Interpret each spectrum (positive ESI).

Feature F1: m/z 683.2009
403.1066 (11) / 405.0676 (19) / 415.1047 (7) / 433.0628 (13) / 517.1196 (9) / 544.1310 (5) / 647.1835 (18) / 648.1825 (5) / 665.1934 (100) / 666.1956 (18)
Best formula C29H35FN4O12S as [M+H]+; not identified further. RT = 2.6 min.
Assigned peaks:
  665.1934 C29H34FN4O11S+ loss of H2O
  648.1825 C29H34N3O12S+ loss of H2FN
  647.1835 C29H32FN4O10S+ loss of 2 H2O

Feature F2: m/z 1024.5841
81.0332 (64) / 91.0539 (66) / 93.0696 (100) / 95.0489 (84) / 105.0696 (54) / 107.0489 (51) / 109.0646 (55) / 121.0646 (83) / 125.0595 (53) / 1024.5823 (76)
Ion formula C53H86NO18+; adduct and structure open. RT = 3.6 min.
Assigned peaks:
  1024.5823 C53H86NO18+ (precursor)
  125.0595 C7H9O2+
  121.0646 C8H9O+
  109.0646 C7H9O+
  107.0489 C7H7O+
  105.0696 C8H9+
  95.0489 C6H7O+
  93.0696 C7H9+
  91.0539 C7H7+
  81.0332 C5H5O+

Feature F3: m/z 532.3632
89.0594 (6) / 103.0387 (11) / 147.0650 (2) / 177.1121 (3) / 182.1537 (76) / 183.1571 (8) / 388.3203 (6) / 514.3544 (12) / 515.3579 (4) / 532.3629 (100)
Best ion formula, uncertain: C31H50NO6+. RT = 3.6 min.
Assigned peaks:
  532.3629 C31H50NO6+ (precursor)
  514.3544 C31H48NO5+ loss of H2O
  388.3203 C25H42NO2+ loss of C6H8O4
  182.1537 C11H20NO+
  103.0387 C4H7O3+

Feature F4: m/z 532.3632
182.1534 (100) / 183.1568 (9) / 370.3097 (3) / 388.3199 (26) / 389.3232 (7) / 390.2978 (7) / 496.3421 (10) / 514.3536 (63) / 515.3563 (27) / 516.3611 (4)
Ion formula C31H50NO6+; adduct and structure open. RT = 3.6 min.
Assigned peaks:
  514.3536 C31H48NO5+ loss of H2O
  496.3421 C31H46NO4+ loss of 2 H2O
  390.2978 C24H40NO3+ loss of C7H10O3
  388.3199 C25H42NO2+ loss of C6H8O4
  182.1534 C11H20NO+

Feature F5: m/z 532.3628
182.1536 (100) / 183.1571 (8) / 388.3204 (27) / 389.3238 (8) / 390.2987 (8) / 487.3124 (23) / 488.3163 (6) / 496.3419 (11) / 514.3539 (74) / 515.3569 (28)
Ion formula C31H50NO6+; adduct and structure open. RT = 3.8 min.
Assigned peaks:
  514.3539 C31H48NO5+ loss of H2O
  496.3419 C31H46NO4+ loss of 2 H2O
  390.2987 C24H40NO3+ loss of C7H10O3
  388.3204 C25H42NO2+ loss of C6H8O4
  182.1536 C11H20NO+

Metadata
Source: Ostreopsis
Acquired on: LTQ Orbitrap Elite
Extract: PPL solid phase extraction at pH 8
Method: HCD 25 fragmentation
Material: culture supernatant
Data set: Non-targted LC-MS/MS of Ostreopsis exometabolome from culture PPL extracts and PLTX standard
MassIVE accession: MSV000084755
